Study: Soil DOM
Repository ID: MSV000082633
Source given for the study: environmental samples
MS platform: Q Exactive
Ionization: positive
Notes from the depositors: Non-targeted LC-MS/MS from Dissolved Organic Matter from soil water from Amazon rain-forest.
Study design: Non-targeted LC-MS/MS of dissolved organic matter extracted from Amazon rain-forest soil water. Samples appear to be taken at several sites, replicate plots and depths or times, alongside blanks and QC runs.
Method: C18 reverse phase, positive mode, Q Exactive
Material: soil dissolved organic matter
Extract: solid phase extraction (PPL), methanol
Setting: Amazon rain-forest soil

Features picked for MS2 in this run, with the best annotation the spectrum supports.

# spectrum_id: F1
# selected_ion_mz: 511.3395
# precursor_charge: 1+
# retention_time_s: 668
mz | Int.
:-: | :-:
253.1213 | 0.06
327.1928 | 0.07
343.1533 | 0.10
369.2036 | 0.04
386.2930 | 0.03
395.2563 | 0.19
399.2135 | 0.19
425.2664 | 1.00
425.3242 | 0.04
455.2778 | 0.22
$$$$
Composition C32H47O5+; not identified further. Estimated probability 0.96.
Peaks: m/z 455.2778 C28H39O5+ (loss of C4H8) | m/z 425.2664 C27H37O4+ (loss of C5H10O) | m/z 399.2135 C24H31O5+ (loss of C8H16) | m/z 395.2563 C26H35O3+ (loss of C6H12O2) | m/z 343.1533 C20H23O5+ (loss of C12H24) | m/z 253.1213 C17H17O2+

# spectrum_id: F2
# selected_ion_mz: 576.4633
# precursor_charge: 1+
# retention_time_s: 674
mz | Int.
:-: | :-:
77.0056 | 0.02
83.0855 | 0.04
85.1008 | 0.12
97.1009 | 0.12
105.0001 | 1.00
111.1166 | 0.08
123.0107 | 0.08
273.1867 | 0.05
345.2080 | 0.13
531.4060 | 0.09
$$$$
C32H66NO5S+; most likely C32H62O5S as [M+NH4]+. No structure assigned. Estimated probability 0.95.
Peaks: m/z 531.4060 C30H59O5S+ (loss of C2H7N) | m/z 273.1867 C15H29O2S+ | m/z 123.0107 C3H7O3S+ | m/z 111.1166 C8H15+ | m/z 105.0001 C3H5O2S+ | m/z 97.1009 C7H13+ | m/z 85.1008 C6H13+ | m/z 83.0855 C6H11+

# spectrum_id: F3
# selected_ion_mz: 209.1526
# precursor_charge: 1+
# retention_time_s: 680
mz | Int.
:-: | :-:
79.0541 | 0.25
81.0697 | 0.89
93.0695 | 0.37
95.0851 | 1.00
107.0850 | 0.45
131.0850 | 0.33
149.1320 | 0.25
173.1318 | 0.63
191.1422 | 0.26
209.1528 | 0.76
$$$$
Composition C13H21O2+; not identified further. Estimated probability 1.00.
Peaks: m/z 209.1528 C13H21O2+ precursor | m/z 191.1422 C13H19O+ (loss of H2O) | m/z 173.1318 C13H17+ (loss of 2 H2O) | m/z 149.1320 C11H17+ (loss of C2H4O2) | m/z 131.0850 C10H11+ (loss of C3H10O2) | m/z 107.0850 C8H11+ (loss of C5H10O2) | m/z 95.0851 C7H11+ (loss of C6H10O2) | m/z 93.0695 C7H9+ (loss of C6H12O2) | m/z 81.0697 C6H9+ (loss of C7H12O2) | m/z 79.0541 C6H7+ (loss of C7H14O2)

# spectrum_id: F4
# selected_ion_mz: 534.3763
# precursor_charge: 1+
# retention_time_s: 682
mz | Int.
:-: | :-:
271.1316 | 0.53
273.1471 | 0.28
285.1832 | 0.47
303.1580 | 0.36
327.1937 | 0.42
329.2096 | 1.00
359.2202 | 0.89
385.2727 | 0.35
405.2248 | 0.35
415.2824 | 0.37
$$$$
C31H52NO6+; most likely C31H48O6 as [M+NH4]+. No structure assigned. Estimated probability 0.94.
Peaks: m/z 415.2824 C26H39O4+ (loss of C5H13NO2) | m/z 405.2248 C23H33O6+ (loss of C8H19N) | m/z 385.2727 C25H37O3+ (loss of C6H15NO3) | m/z 359.2202 C22H31O4+ (loss of C9H21NO2) | m/z 329.2096 C21H29O3+ | m/z 303.1580 C18H23O4+ | m/z 285.1832 C19H25O2+ | m/z 273.1471 C17H21O3+ | m/z 271.1316 C17H19O3+

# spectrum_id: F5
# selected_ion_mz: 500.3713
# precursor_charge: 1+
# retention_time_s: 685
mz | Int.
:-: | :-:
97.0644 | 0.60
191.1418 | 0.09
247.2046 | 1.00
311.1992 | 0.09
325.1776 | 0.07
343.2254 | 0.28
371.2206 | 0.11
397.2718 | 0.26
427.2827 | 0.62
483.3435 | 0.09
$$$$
Composition C31H50NO4+; not identified further. Estimated probability 0.97.
Peaks: m/z 483.3435 C31H47O4+ (loss of NH3) | m/z 427.2827 C27H39O4+ (loss of C4H11N) | m/z 397.2718 C26H37O3+ (loss of C5H13NO) | m/z 371.2206 C23H31O4+ (loss of C8H19N) | m/z 343.2254 C22H31O3+ (loss of C9H19NO) | m/z 311.1992 C21H27O2+ (loss of C10H23NO2) | m/z 247.2046 C17H27O+ | m/z 191.1418 C13H19O+ | m/z 97.0644 C6H9O+

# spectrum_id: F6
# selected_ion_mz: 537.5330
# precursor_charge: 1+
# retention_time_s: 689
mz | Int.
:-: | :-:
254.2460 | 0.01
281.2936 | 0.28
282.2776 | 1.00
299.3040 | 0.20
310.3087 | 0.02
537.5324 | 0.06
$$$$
Composition C34H69N2O2+; not identified further. Estimated probability 1.00.
Peaks: m/z 537.5324 C34H69N2O2+ precursor | m/z 299.3040 C18H39N2O+ | m/z 282.2776 C18H36NO+ | m/z 281.2936 C18H37N2+

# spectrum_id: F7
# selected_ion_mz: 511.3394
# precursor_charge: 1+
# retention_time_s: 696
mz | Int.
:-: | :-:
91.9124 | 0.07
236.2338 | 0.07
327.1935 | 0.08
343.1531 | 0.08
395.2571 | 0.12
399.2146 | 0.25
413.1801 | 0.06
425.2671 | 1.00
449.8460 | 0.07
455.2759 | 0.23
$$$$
Composition C32H47O5+; not identified further. Estimated probability 0.96.
Peaks: m/z 455.2759 C28H39O5+ (loss of C4H8) | m/z 425.2671 C27H37O4+ (loss of C5H10O) | m/z 399.2146 C24H31O5+ (loss of C8H16) | m/z 395.2571 C26H35O3+ (loss of C6H12O2) | m/z 343.1531 C20H23O5+ (loss of C12H24) | m/z 327.1935 C21H27O3+ (loss of C11H20O2)

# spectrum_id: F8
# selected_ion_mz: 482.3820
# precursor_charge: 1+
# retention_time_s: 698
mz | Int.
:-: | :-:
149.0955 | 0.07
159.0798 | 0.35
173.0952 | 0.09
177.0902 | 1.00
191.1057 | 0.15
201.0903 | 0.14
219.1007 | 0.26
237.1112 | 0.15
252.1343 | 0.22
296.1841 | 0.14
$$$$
Level 4: C28H52NO5+.
Peaks: m/z 296.1841 C16H26NO4+ (loss of C12H26O) | m/z 252.1343 C14H20O4+• | m/z 237.1112 C13H17O4+ | m/z 219.1007 C13H15O3+ | m/z 201.0903 C13H13O2+ | m/z 191.1057 C12H15O2+ | m/z 177.0902 C11H13O2+ | m/z 173.0952 C12H13O+ | m/z 159.0798 C11H11O+ | m/z 149.0955 C10H13O+

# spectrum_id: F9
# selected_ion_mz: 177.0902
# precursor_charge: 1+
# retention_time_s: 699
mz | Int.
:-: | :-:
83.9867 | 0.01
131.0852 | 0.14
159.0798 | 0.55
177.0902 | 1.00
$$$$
C11H13O2+; most likely C11H12O2 as [M+H]+. No structure assigned. Estimated probability 0.91.
Chance of each structure for C11H12O2 [M+H]+: 3-propyl-3H-2-benzofuran-1-one, CCCC1OC(=O)c2ccccc21 0.15 | 3,4-dimethyl-3,4-dihydroisochromen-1-one, CC1OC(=O)c2ccccc2C1C 0.07 | 6-hydroxytricyclo[5.3.1.01,7]undeca-4,8-dien-3-one, O=C1C=CC(O)C23C=CCC2(C1)C3 0.05 | 3-(4-ethylphenyl)prop-2-enoic acid, CCc1ccc(C=CC(=O)O)cc1 0.04 | something else 0.69
Peaks: m/z 177.0902 C11H13O2+ precursor | m/z 159.0798 C11H11O+ (loss of H2O) | m/z 131.0852 C10H11+ (loss of CH2O2)

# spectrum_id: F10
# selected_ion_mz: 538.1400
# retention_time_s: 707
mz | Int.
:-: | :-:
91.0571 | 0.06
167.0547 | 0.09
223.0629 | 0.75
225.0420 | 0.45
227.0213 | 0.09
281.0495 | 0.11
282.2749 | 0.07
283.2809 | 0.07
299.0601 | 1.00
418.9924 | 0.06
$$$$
Not annotated.

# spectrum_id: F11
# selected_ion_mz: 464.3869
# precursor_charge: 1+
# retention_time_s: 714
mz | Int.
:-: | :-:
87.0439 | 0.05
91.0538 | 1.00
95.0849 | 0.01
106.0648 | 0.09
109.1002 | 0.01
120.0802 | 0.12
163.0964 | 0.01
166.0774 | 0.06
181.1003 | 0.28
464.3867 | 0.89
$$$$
Composition C32H50NO+; not identified further. Estimated probability 1.00.
Peaks: m/z 464.3867 C32H50NO+ precursor | m/z 181.1003 C14H13+ | m/z 120.0802 C8H10N+ | m/z 106.0648 C7H8N+ | m/z 91.0538 C7H7+

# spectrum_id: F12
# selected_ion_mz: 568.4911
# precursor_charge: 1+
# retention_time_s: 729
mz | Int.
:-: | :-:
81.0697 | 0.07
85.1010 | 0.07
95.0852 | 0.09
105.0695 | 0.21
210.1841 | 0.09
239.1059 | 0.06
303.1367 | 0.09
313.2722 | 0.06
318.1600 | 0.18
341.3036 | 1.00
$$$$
Composition C34H66NO5+; not identified further. Estimated probability 0.96.
Peaks: m/z 341.3036 C21H41O3+ | m/z 313.2722 C19H37O3+ | m/z 210.1841 C13H24NO+ | m/z 105.0695 C8H9+ | m/z 95.0852 C7H11+ | m/z 85.1010 C6H13+ | m/z 81.0697 C6H9+

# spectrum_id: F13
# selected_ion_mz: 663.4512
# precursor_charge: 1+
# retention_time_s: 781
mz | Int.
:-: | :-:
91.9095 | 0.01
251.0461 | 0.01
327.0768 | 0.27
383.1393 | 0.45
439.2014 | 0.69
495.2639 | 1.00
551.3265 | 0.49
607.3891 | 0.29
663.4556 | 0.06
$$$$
Composition C42H64O4P+; not identified further. Class: Organic phosphoric acids and derivatives. Estimated probability 0.99.
Peaks: m/z 663.4556 C42H64O4P+ precursor | m/z 607.3891 C38H56O4P+ (loss of C4H8) | m/z 551.3265 C34H48O4P+ (loss of C8H16) | m/z 495.2639 C30H40O4P+ (loss of C12H24) | m/z 439.2014 C26H32O4P+ | m/z 383.1393 C22H24O4P+ | m/z 327.0768 C18H16O4P+
